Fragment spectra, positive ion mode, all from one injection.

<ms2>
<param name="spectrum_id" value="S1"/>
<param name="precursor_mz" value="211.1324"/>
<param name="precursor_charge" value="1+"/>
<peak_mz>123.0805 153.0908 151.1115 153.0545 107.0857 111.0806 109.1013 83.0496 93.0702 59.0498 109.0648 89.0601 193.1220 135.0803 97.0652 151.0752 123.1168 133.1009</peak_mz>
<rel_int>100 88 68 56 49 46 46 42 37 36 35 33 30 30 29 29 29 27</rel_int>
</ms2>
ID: Ion formula C12H19O3+; adduct and structure open. (p = 1.00). It comes off at 8.5 min.
Peak assignments: 193.1220 C12H17O2+ loss of H2O | 153.0908 C9H13O2+ loss of C3H6O | 153.0545 C8H9O3+ loss of C4H10 | 151.1115 C10H15O+ loss of C2H4O2 | 151.0752 C9H11O2+ loss of C3H8O | 135.0803 C9H11O+ loss of C3H8O2 | 133.1009 C10H13+ loss of C2H6O3 | 123.1168 C9H15+ loss of C3H4O3 | 123.0805 C8H11O+ loss of C4H8O2 | 111.0806 C7H11O+ | 109.1013 C8H13+ | 109.0648 C7H9O+ | 107.0857 C8H11+ | 97.0652 C6H9O+ | 93.0702 C7H9+ | 83.0496 C5H7O+ | 59.0498 C3H7O+

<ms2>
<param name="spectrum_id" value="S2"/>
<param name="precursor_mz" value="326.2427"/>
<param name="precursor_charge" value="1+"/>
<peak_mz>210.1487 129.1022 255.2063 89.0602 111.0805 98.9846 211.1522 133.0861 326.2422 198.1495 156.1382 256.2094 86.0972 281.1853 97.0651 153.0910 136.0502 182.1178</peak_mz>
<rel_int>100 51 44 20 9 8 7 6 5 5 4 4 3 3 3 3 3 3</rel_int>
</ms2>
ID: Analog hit: a known compound | CC=C(C)C(=O)NCCCNCCCCNC=O | [M+H]+ | delta +70.0419 | +C4H6O. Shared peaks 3, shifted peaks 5. Formula C17H31N3O3, [M+H]+. Treat the relationship as a lead only. It comes off at 8.5 min.
Peak assignments: 326.2422 C17H32N3O3+ precursor | 281.1853 C15H25N2O3+ loss of C2H7N | 255.2063 C14H27N2O2+ loss of C3H5NO | 210.1487 C12H20NO2+ | 198.1495 C11H20NO2+ | 182.1178 C10H16NO2+ | 129.1022 C6H13N2O+

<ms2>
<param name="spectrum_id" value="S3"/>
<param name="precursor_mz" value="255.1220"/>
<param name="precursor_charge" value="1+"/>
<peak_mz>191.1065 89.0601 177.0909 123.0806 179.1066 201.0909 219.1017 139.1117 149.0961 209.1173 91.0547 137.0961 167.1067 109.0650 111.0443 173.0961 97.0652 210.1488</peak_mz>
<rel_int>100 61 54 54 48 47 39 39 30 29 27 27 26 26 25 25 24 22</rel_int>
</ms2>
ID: Ion C13H19O5+, likely [M+H]+ of C13H18O5; structure open. (p = 0.80). It comes off at 8.6 min.
Peak assignments: 219.1017 C13H15O3+ loss of 2 H2O | 209.1173 C12H17O3+ loss of CH2O2 | 201.0909 C13H13O2+ loss of 3 H2O | 191.1065 C12H15O2+ loss of CH2O2 + H2O | 179.1066 C11H15O2+ loss of C2H4O3 | 177.0909 C11H13O2+ loss of C2H6O3 | 173.0961 C12H13O+ loss of CH6O4 | 167.1067 C10H15O2+ loss of C3H4O3 | 149.0961 C10H13O+ | 139.1117 C9H15O+ | 137.0961 C9H13O+ | 123.0806 C8H11O+ | 111.0443 C6H7O2+ | 109.0650 C7H9O+ | 97.0652 C6H9O+ | 91.0547 C7H7+ | 89.0601 C4H9O2+
Candidates for C13H18O5 [M+H]+, with the chance of each: CC12CCC3CCCC4CC(=O)OC(O1)C34OO2 (18%) | CC(=O)C(CC(=O)O)C1=C(O)CC(C)(C)CC1=O (3%) | other (79%)

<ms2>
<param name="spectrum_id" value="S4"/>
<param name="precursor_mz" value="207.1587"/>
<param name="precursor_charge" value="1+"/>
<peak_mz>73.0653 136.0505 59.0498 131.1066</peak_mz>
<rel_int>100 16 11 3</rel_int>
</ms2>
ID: Ion C10H23O4+, likely [M+H]+ of C10H22O4; structure open. (p = 0.95). It comes off at 8.8 min.
Peak assignments: 73.0653 C4H9O+ | 59.0498 C3H7O+
Candidates for C10H22O4 [M+H]+, with the chance of each: COCC(C)OCC(C)OCC(C)O (37%) | 2-[2-(2-methoxypropoxy)propoxy]propan-1-ol, COC(C)COC(C)COC(C)CO (7%) | 1-[2-(2-methoxypropoxy)propoxy]propan-2-ol, COC(C)COC(C)COCC(C)O (5%) | other (51%)

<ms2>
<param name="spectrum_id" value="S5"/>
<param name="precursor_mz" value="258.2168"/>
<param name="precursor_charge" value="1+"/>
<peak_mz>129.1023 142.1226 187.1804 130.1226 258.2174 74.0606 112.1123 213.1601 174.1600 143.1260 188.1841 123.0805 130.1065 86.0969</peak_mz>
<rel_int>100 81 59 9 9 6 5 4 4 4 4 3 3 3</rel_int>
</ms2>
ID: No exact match. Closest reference: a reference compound, CC=C(C)C(=O)NCCCNCCCCNC=O ([M+H]+ 256.2020), shifted by +2.0157 (+H2). 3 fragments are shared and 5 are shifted. So [M+H]+ of C13H27N3O2. Reads as two more hydrogens (a reduced form). It comes off at 8.8 min.
Peak assignments: 258.2174 C13H28N3O2+ precursor | 213.1601 C11H21N2O2+ loss of C2H7N | 187.1804 C10H23N2O+ loss of C3H5NO | 174.1600 C8H20N3O+ loss of C5H8O | 142.1226 C8H16NO+ | 130.1226 C7H16NO+ | 129.1023 C6H13N2O+ | 112.1123 C7H14N+

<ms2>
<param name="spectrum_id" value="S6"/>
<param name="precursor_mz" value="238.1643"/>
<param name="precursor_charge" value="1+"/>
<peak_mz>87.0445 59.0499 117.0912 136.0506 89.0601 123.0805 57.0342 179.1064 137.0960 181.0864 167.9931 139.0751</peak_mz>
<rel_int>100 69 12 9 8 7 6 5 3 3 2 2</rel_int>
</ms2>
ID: Ion C10H24NO5+, likely [M+NH4]+ of C10H20O5; structure open. (p = 0.99). It comes off at 8.9 min.
Peak assignments: 123.0805 C8H11O+ | 117.0912 C6H13O2+ | 89.0601 C4H9O2+ | 87.0445 C4H7O2+ | 59.0499 C3H7O+ | 57.0342 C3H5O+

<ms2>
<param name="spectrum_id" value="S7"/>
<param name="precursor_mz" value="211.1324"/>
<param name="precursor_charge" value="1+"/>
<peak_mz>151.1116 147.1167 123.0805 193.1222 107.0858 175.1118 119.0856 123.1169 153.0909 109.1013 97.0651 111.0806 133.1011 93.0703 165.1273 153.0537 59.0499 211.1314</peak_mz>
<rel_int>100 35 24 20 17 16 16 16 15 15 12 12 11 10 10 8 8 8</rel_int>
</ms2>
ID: Ion C12H19O3+, likely [M+H]+ of C12H18O3; structure open. (p = 0.85). It comes off at 8.9 min.
Peak assignments: 211.1314 C12H19O3+ precursor | 193.1222 C12H17O2+ loss of H2O | 175.1118 C12H15O+ loss of 2 H2O | 165.1273 C11H17O+ loss of CH2O2 | 153.0909 C9H13O2+ loss of C3H6O | 151.1116 C10H15O+ loss of C2H4O2 | 147.1167 C11H15+ loss of CH2O2 + H2O | 133.1011 C10H13+ loss of C2H6O3 | 123.1169 C9H15+ loss of C3H4O3 | 123.0805 C8H11O+ loss of C4H8O2 | 119.0856 C9H11+ loss of C3H8O3 | 111.0806 C7H11O+ | 109.1013 C8H13+ | 107.0858 C8H11+ | 97.0651 C6H9O+ | 93.0703 C7H9+ | 59.0499 C3H7O+

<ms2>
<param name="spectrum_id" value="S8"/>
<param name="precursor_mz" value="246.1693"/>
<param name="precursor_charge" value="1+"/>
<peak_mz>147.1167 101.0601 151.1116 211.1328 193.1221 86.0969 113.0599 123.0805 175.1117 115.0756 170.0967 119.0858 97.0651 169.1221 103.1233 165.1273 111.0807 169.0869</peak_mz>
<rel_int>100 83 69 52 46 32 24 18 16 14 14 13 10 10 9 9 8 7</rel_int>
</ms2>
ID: Ion formula C12H24NO4+; adduct and structure open. (p = 1.00). It comes off at 9.0 min.
Peak assignments: 211.1328 C12H19O3+ loss of H2O + NH3 | 193.1221 C12H17O2+ loss of 2 H2O + NH3 | 175.1117 C12H15O+ loss of H9NO3 | 169.1221 C10H17O2+ loss of C2H7NO2 | 169.0869 C9H13O3+ loss of C3H11NO | 165.1273 C11H17O+ loss of CH7NO3 | 151.1116 C10H15O+ loss of C2H9NO3 | 147.1167 C11H15+ loss of CH9NO4 | 123.0805 C8H11O+ | 119.0858 C9H11+ | 115.0756 C6H11O2+ | 113.0599 C6H9O2+ | 111.0807 C7H11O+ | 101.0601 C5H9O2+ | 97.0651 C6H9O+

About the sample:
Source given for the study: environmental samples
Method: carboxylic derivatization
Title: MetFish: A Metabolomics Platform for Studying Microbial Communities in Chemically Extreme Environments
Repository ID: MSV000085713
